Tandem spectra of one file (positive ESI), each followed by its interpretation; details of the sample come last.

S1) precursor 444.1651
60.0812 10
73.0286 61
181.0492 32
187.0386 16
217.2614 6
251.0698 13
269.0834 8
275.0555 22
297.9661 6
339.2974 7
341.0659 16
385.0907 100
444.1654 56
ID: The ion is C23H26NO8+. RT = 1.4 min.
Peak formulas, by exact mass: m/z 444.1654 C23H26NO8+ precursor; m/z 385.0907 C20H17O8+; m/z 341.0659 C18H13O7+; m/z 275.0555 C14H11O6+; m/z 251.0698 C16H11O3+; m/z 187.0386 C11H7O3+; m/z 181.0492 C9H9O4+; m/z 73.0286 C3H5O2+; m/z 60.0812 C3H10N+

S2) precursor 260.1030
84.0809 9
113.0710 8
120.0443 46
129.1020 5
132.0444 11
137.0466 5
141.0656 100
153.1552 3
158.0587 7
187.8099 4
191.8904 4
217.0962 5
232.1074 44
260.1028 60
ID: Best ion formula, uncertain: C13H14N3O3+. RT = 1.4 min.
Peak formulas, by exact mass: m/z 260.1028 C13H14N3O3+ precursor; m/z 232.1074 C12H14N3O2+; m/z 217.0962 C12H13N2O2+; m/z 141.0656 C6H9N2O2+; m/z 132.0444 C8H6NO+; m/z 120.0443 C7H6NO+; m/z 113.0710 C5H9N2O+; m/z 84.0809 C5H10N+

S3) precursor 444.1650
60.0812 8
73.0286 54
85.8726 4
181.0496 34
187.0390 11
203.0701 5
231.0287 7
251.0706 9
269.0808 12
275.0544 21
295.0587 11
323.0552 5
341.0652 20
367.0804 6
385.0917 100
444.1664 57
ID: The ion is C23H26NO8+. RT = 1.7 min.
Peak formulas, by exact mass: m/z 444.1664 C23H26NO8+ precursor; m/z 385.0917 C20H17O8+; m/z 367.0804 C20H15O7+; m/z 341.0652 C18H13O7+; m/z 275.0544 C14H11O6+; m/z 269.0808 C16H13O4+; m/z 251.0706 C16H11O3+; m/z 231.0287 C12H7O5+; m/z 203.0701 C12H11O3+; m/z 187.0390 C11H7O3+; m/z 181.0496 C9H9O4+; m/z 73.0286 C3H5O2+; m/z 60.0812 C3H10N+

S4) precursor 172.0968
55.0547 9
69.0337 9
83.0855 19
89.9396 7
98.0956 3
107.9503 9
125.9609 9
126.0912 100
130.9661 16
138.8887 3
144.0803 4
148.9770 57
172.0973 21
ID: Ion C8H14NO3+, likely [M+H]+ of C8H13NO3; structure open. RT = 2.0 min.
Peak formulas, by exact mass: m/z 172.0973 C8H14NO3+ precursor; m/z 126.0912 C7H12NO+; m/z 83.0855 C6H11+; m/z 69.0337 C4H5O+; m/z 55.0547 C4H7+

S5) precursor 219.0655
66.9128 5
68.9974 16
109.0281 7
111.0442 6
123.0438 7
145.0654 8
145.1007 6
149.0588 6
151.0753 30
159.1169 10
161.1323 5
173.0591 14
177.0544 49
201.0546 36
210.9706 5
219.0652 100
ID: Ion C12H11O4+, likely [M+H]+ of C12H10O4; structure open. RT = 2.2 min.
Peak formulas, by exact mass: m/z 219.0652 C12H11O4+ precursor; m/z 201.0546 C12H9O3+; m/z 177.0544 C10H9O3+; m/z 173.0591 C11H9O2+; m/z 149.0588 C9H9O2+; m/z 145.0654 C10H9O+; m/z 123.0438 C7H7O2+; m/z 111.0442 C6H7O2+; m/z 109.0281 C6H5O2+; m/z 68.9974 C3HO2+
Candidates for C12H10O4 [M+H]+, with the chance of each: 4-(2,4-dihydroxyphenyl)benzene-1,3-diol, Oc1ccc(-c2ccc(O)cc2O)c(O)c1 (20%); 2-(3,5-dihydroxyphenyl)benzene-1,3-diol, Oc1cc(O)cc(-c2c(O)cccc2O)c1 (11%); 5-(3,5-dihydroxyphenyl)benzene-1,3-diol, Oc1cc(O)cc(-c2cc(O)cc(O)c2)c1 (8%); 2-(2,4-dihydroxyphenyl)benzene-1,3-diol, Oc1ccc(-c2c(O)cccc2O)c(O)c1 (4%); something else (57%)

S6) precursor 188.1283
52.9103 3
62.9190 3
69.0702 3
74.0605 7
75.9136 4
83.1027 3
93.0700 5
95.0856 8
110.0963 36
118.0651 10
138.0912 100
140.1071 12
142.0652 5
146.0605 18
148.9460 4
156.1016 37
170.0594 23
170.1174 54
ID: Ion C9H18NO3+, likely [M+H]+ of C9H17NO3; structure open. RT = 2.3 min.
Peak formulas, by exact mass: m/z 170.1174 C9H16NO2+; m/z 156.1016 C8H14NO2+; m/z 140.1071 C8H14NO+; m/z 138.0912 C8H12NO+; m/z 118.0651 C8H8N+; m/z 110.0963 C7H12N+; m/z 95.0856 C7H11+; m/z 93.0700 C7H9+; m/z 74.0605 C3H8NO+

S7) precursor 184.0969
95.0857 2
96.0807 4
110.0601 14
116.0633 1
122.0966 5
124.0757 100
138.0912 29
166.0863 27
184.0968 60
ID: Ion C9H14NO3+, likely [M+H]+ of C9H13NO3; structure open. RT = 2.4 min.
Peak formulas, by exact mass: m/z 184.0968 C9H14NO3+ precursor; m/z 166.0863 C9H12NO2+; m/z 138.0912 C8H12NO+; m/z 124.0757 C7H10NO+; m/z 122.0966 C8H12N+; m/z 110.0601 C6H8NO+; m/z 96.0807 C6H10N+
Candidates for C9H13NO3 [M+H]+, with the chance of each: CC1(C)OC(=O)C2C(=O)NCCC21 (7%); O=C(O)CC12CCCN1C(=O)CC2 (in silico) (4%); something else (89%)

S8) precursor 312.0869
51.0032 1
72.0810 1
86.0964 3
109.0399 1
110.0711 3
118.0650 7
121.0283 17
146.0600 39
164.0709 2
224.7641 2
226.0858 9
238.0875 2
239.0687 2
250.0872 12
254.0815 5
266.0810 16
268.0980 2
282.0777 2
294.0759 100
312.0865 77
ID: The ion is C17H14NO5+. RT = 2.5 min.
Peak formulas, by exact mass: m/z 312.0865 C17H14NO5+ precursor; m/z 294.0759 C17H12NO4+; m/z 266.0810 C16H12NO3+; m/z 254.0815 C15H12NO3+; m/z 226.0858 C14H12NO2+; m/z 146.0600 C9H8NO+; m/z 121.0283 C7H5O2+; m/z 118.0650 C8H8N+

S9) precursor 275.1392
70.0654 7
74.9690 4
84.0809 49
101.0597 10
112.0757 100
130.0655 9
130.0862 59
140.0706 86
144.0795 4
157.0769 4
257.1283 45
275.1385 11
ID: Ion C15H19N2O3+, likely [M+H]+ of C15H18N2O3; structure open. RT = 2.5 min.
Peak formulas, by exact mass: m/z 275.1385 C15H19N2O3+ precursor; m/z 257.1283 C15H17N2O2+; m/z 140.0706 C7H10NO2+; m/z 130.0862 C6H12NO2+; m/z 130.0655 C9H8N+; m/z 112.0757 C6H10NO+; m/z 101.0597 C5H9O2+; m/z 84.0809 C5H10N+; m/z 70.0654 C4H8N+
Candidates for C15H18N2O3 [M+H]+, with the chance of each: O=C(O)CCCCNCC(=O)c1c[nH]c2ccccc12 (in silico) (10%); something else (90%)

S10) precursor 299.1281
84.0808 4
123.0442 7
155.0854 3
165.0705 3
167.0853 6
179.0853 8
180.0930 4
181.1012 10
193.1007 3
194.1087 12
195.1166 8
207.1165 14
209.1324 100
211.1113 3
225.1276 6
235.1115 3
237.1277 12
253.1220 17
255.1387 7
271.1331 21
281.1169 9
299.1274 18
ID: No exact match. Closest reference: Gibberellin A4&A7, C=C1CC23CC1CCC2C12C=CC(O)C(C)(C(=O)O1)C2C3C(=O)O ([M+H-H2O]+ 313.1434), shifted by -14.0157 (-CH2). (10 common, 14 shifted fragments) Ion formula C18H19O4+. The formula is firmer than the structure. RT = 2.6 min.
Peak formulas, by exact mass: m/z 299.1274 C18H19O4+ precursor; m/z 281.1169 C18H17O3+; m/z 271.1331 C17H19O3+; m/z 255.1387 C17H19O2+; m/z 253.1220 C17H17O2+; m/z 237.1277 C17H17O+; m/z 235.1115 C17H15O+; m/z 225.1276 C16H17O+; m/z 211.1113 C15H15O+; m/z 209.1324 C16H17+; m/z 207.1165 C16H15+; m/z 195.1166 C15H15+; m/z 194.1087 C15H14+•; m/z 193.1007 C15H13+; m/z 181.1012 C14H13+; m/z 179.0853 C14H11+; m/z 167.0853 C13H11+; m/z 165.0705 C13H9+; m/z 155.0854 C12H11+

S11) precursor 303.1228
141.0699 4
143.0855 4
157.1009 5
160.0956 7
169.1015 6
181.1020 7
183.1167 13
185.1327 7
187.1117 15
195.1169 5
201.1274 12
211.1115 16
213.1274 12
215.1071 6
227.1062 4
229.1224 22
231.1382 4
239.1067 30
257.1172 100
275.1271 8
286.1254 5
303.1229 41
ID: The ion is C17H19O5+. RT = 2.6 min.
Peak formulas, by exact mass: m/z 303.1229 C17H19O5+ precursor; m/z 275.1271 C16H19O4+; m/z 257.1172 C16H17O3+; m/z 239.1067 C16H15O2+; m/z 231.1382 C15H19O2+; m/z 229.1224 C15H17O2+; m/z 227.1062 C15H15O2+; m/z 215.1071 C14H15O2+; m/z 213.1274 C15H17O+; m/z 211.1115 C15H15O+; m/z 201.1274 C14H17O+; m/z 195.1169 C15H15+; m/z 187.1117 C13H15O+; m/z 185.1327 C14H17+; m/z 183.1167 C14H15+; m/z 181.1020 C14H13+; m/z 169.1015 C13H13+; m/z 157.1009 C12H13+

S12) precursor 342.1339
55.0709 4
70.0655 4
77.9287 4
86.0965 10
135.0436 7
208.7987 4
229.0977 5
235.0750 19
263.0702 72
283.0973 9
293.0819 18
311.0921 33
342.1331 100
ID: Ion C19H20NO5+, likely [M+H]+ of C19H19NO5; structure open. RT = 2.7 min.
Peak formulas, by exact mass: m/z 342.1331 C19H20NO5+ precursor; m/z 311.0921 C18H15O5+; m/z 263.0702 C17H11O3+; m/z 235.0750 C16H11O2+; m/z 135.0436 C8H7O2+; m/z 86.0965 C5H12N+; m/z 70.0655 C4H8N+

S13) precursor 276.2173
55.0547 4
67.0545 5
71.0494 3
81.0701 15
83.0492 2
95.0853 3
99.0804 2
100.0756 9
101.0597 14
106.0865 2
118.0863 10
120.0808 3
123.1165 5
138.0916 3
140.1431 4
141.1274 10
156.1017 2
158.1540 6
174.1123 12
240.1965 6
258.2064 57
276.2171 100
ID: Ion C14H30NO4+, likely [M+H]+ of C14H29NO4; structure open. RT = 2.7 min.
Peak formulas, by exact mass: m/z 276.2171 C14H30NO4+ precursor; m/z 258.2064 C14H28NO3+; m/z 240.1965 C14H26NO2+; m/z 174.1123 C8H16NO3+; m/z 158.1540 C9H20NO+; m/z 141.1274 C9H17O+; m/z 140.1431 C9H18N+; m/z 138.0916 C8H12NO+; m/z 123.1165 C9H15+; m/z 120.0808 C8H10N+; m/z 118.0863 C5H12NO2+; m/z 101.0597 C5H9O2+; m/z 100.0756 C5H10NO+; m/z 95.0853 C7H11+; m/z 83.0492 C5H7O+; m/z 81.0701 C6H9+; m/z 71.0494 C4H7O+; m/z 67.0545 C5H7+; m/z 55.0547 C4H7+

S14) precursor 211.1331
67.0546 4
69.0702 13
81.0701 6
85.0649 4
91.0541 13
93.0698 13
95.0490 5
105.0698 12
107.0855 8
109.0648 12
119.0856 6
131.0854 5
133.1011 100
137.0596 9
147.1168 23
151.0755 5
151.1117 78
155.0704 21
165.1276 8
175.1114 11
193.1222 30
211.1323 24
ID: Level 2: Jasmonic acid | C12H18O3 | [M+H]+ | CCC=CCC1C(=O)CCC1CC(=O)O. RT = 2.7 min.
Peak formulas, by exact mass: m/z 211.1323 C12H19O3+ precursor; m/z 193.1222 C12H17O2+; m/z 175.1114 C12H15O+; m/z 165.1276 C11H17O+; m/z 155.0704 C8H11O3+ (*CC1C(=O)CCC1CC(=O)O); m/z 151.1117 C10H15O+ (*C1CCC(=O)C1CC=CCC); m/z 151.0755 C9H11O2+; m/z 147.1168 C11H15+; m/z 137.0596 C8H9O2+; m/z 133.1011 C10H13+; m/z 131.0854 C10H11+; m/z 119.0856 C9H11+; m/z 109.0648 C7H9O+; m/z 107.0855 C8H11+; m/z 105.0698 C8H9+; m/z 95.0490 C6H7O+; m/z 93.0698 C7H9+; m/z 91.0541 C7H7+; m/z 85.0649 C5H9O+; m/z 81.0701 C6H9+; m/z 69.0702 C5H9+ (*CC=CCC); m/z 67.0546 C5H7+

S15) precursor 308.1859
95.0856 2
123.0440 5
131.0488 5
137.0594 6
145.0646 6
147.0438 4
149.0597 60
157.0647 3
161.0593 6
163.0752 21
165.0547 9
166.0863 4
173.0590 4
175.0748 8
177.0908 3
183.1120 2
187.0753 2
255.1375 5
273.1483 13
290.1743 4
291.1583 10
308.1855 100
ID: The ion is C17H26NO4+. RT = 2.7 min.
Peak formulas, by exact mass: m/z 308.1855 C17H26NO4+ precursor; m/z 291.1583 C17H23O4+; m/z 290.1743 C17H24NO3+; m/z 273.1483 C17H21O3+; m/z 255.1375 C17H19O2+; m/z 177.0908 C11H13O2+; m/z 175.0748 C11H11O2+; m/z 166.0863 C9H12NO2+; m/z 165.0547 C9H9O3+; m/z 163.0752 C10H11O2+; m/z 161.0593 C10H9O2+; m/z 157.0647 C11H9O+; m/z 149.0597 C9H9O2+; m/z 147.0438 C9H7O2+; m/z 145.0646 C10H9O+; m/z 137.0594 C8H9O2+; m/z 131.0488 C9H7O+; m/z 123.0440 C7H7O2+

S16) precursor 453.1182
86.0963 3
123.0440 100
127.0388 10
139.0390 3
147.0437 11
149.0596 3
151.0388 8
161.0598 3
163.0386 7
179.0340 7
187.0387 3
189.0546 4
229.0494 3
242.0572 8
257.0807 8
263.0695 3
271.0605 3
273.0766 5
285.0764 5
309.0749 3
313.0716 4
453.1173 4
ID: Ion C24H21O9+, likely [M+H]+ of C24H20O9; structure open. RT = 2.8 min.
Peak formulas, by exact mass: m/z 453.1173 C24H21O9+ precursor; m/z 285.0764 C16H13O5+; m/z 257.0807 C15H13O4+; m/z 189.0546 C11H9O3+; m/z 179.0340 C9H7O4+; m/z 163.0386 C9H7O3+; m/z 151.0388 C8H7O3+; m/z 147.0437 C9H7O2+; m/z 127.0388 C6H7O3+; m/z 123.0440 C7H7O2+
Candidates for C24H20O9 [M+H]+, with the chance of each: Cinchonain-Ib, O=C1CC(c2ccc(O)c(O)c2)c2c(cc(O)c3c2OC(c2ccc(O)c(O)c2)C(O)C3)O1 (23%); O=C(C=Cc1ccc(O)c(O)c1)OC1Cc2c(O)cc(O)cc2OC1c1ccc(O)c(O)c1 (5%); cinchonain Id, O=C1CC(c2ccc(O)c(O)c2)c2c(O)cc3c(c2O1)CC(O)C(c1ccc(O)c(O)c1)O3 (3%); something else (69%)

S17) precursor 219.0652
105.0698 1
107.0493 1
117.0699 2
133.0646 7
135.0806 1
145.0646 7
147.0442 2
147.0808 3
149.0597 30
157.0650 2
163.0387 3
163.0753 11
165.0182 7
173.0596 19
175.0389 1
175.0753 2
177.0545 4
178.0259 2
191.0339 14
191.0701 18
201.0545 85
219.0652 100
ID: Level 3: related to the [M+H]+ ion of a known compound, Cc1oc(=O)c2c(O)cc(O)c(C=O)c2c1C, with -O (-15.9949 Da). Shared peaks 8, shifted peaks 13. That gives C12H10O4 ([M+H]+). Most simply one oxygen fewer (a deoxy form), position undetermined. The scaffold is a hypothesis. RT = 2.8 min.
Peak formulas, by exact mass: m/z 219.0652 C12H11O4+ precursor; m/z 201.0545 C12H9O3+; m/z 191.0701 C11H11O3+; m/z 191.0339 C10H7O4+; m/z 177.0545 C10H9O3+; m/z 175.0753 C11H11O2+; m/z 175.0389 C10H7O3+; m/z 173.0596 C11H9O2+; m/z 163.0753 C10H11O2+; m/z 163.0387 C9H7O3+; m/z 157.0650 C11H9O+; m/z 149.0597 C9H9O2+; m/z 147.0808 C10H11O+; m/z 147.0442 C9H7O2+; m/z 145.0646 C10H9O+; m/z 135.0806 C9H11O+; m/z 133.0646 C9H9O+; m/z 117.0699 C9H9+; m/z 107.0493 C7H7O+; m/z 105.0698 C8H9+

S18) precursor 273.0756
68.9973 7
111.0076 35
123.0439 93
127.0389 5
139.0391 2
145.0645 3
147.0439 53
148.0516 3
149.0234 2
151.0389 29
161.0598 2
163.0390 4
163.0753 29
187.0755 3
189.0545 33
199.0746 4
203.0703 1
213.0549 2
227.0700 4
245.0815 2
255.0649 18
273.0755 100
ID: The ion is C15H13O5+. RT = 2.8 min.
Peak formulas, by exact mass: m/z 273.0755 C15H13O5+ precursor; m/z 255.0649 C15H11O4+; m/z 227.0700 C14H11O3+; m/z 199.0746 C13H11O2+; m/z 189.0545 C11H9O3+; m/z 163.0390 C9H7O3+; m/z 151.0389 C8H7O3+; m/z 147.0439 C9H7O2+; m/z 127.0389 C6H7O3+; m/z 123.0439 C7H7O2+; m/z 111.0076 C5H3O3+; m/z 68.9973 C3HO2+

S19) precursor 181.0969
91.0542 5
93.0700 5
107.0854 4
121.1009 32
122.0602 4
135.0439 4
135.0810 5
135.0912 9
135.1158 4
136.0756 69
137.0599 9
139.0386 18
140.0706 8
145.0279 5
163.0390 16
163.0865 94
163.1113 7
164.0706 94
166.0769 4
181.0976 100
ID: The ion is C9H13N2O2+. RT = 2.8 min.
Peak formulas, by exact mass: m/z 181.0976 C9H13N2O2+ precursor; m/z 164.0706 C9H10NO2+; m/z 163.0865 C9H11N2O+; m/z 140.0706 C7H10NO2+; m/z 137.0599 C8H9O2+; m/z 136.0756 C8H10NO+; m/z 135.0912 C8H11N2+; m/z 135.0439 C8H7O2+; m/z 122.0602 C7H8NO+; m/z 107.0854 C8H11+; m/z 93.0700 C7H9+; m/z 91.0542 C7H7+

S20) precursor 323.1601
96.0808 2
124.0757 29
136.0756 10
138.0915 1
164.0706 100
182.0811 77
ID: Best ion formula, uncertain: C16H23N2O5+. RT = 2.8 min.
Peak formulas, by exact mass: m/z 182.0811 C9H12NO3+; m/z 164.0706 C9H10NO2+; m/z 136.0756 C8H10NO+; m/z 124.0757 C7H10NO+

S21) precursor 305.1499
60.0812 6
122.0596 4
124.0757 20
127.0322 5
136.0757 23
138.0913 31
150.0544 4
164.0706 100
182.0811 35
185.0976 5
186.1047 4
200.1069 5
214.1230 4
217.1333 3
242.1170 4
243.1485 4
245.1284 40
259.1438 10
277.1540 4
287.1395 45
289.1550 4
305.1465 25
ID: The ion is C16H21N2O4+. RT = 2.9 min.
Peak formulas, by exact mass: m/z 305.1465 C16H21N2O4+ precursor; m/z 287.1395 C16H19N2O3+; m/z 259.1438 C15H19N2O2+; m/z 245.1284 C14H17N2O2+; m/z 200.1069 C13H14NO+; m/z 182.0811 C9H12NO3+; m/z 164.0706 C9H10NO2+; m/z 138.0913 C8H12NO+; m/z 136.0757 C8H10NO+; m/z 124.0757 C7H10NO+; m/z 60.0812 C3H10N+

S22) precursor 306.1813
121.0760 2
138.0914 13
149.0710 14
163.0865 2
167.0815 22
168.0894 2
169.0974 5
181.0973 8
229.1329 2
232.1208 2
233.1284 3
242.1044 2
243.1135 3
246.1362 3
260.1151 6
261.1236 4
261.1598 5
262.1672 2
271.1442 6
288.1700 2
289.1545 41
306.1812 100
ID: Best ion formula, uncertain: C16H24N3O3+. RT = 2.9 min.
Peak formulas, by exact mass: m/z 306.1812 C16H24N3O3+ precursor; m/z 289.1545 C16H21N2O3+; m/z 288.1700 C16H22N3O2+; m/z 271.1442 C16H19N2O2+; m/z 261.1598 C15H21N2O2+; m/z 261.1236 C14H17N2O3+; m/z 260.1151 C14H16N2O3+•; m/z 243.1135 C14H15N2O2+; m/z 233.1284 C13H17N2O2+; m/z 229.1329 C14H17N2O+; m/z 181.0973 C9H13N2O2+; m/z 169.0974 C8H13N2O2+; m/z 167.0815 C8H11N2O2+; m/z 163.0865 C9H11N2O+; m/z 149.0710 C8H9N2O+; m/z 138.0914 C8H12NO+

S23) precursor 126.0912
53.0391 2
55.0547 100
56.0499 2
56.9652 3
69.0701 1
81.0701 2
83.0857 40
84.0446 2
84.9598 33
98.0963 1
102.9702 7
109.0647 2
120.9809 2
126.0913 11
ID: The ion is C7H12NO+. RT = 2.9 min.
Peak formulas, by exact mass: m/z 126.0913 C7H12NO+ precursor; m/z 83.0857 C6H11+; m/z 55.0547 C4H7+

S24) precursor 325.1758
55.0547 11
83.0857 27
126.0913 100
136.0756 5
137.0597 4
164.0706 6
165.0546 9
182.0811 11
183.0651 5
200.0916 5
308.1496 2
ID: Best ion formula, uncertain: C16H25N2O5+. RT = 2.9 min.
Peak formulas, by exact mass: m/z 200.0916 C9H14NO4+; m/z 183.0651 C9H11O4+; m/z 182.0811 C9H12NO3+; m/z 165.0546 C9H9O3+; m/z 164.0706 C9H10NO2+; m/z 136.0756 C8H10NO+; m/z 126.0913 C7H12NO+; m/z 83.0857 C6H11+; m/z 55.0547 C4H7+

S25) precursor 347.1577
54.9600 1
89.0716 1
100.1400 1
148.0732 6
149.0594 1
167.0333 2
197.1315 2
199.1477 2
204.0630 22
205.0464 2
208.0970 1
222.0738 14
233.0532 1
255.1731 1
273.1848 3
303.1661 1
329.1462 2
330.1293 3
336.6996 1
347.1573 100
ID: Ion C16H24N2NaO5+, likely [M+Na]+ of C16H24N2O5; structure open. RT = 2.9 min.
Peak formulas, by exact mass: m/z 347.1573 C16H24N2NaO5+ precursor; m/z 329.1462 C16H22N2NaO4+; m/z 233.0532 C9H10N2NaO4+; m/z 222.0738 C9H13NNaO4+; m/z 208.0970 C11H14NO3+; m/z 205.0464 C9H10NaO4+; m/z 204.0630 C9H11NNaO3+; m/z 199.1477 C15H19+; m/z 197.1315 C15H17+; m/z 167.0333 C8H7O4+; m/z 149.0594 C9H9O2+; m/z 148.0732 C7H11NNaO+; m/z 89.0716 C3H9N2O+

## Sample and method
Source given for the study: environmental samples
MS platform: Q Exactive
Study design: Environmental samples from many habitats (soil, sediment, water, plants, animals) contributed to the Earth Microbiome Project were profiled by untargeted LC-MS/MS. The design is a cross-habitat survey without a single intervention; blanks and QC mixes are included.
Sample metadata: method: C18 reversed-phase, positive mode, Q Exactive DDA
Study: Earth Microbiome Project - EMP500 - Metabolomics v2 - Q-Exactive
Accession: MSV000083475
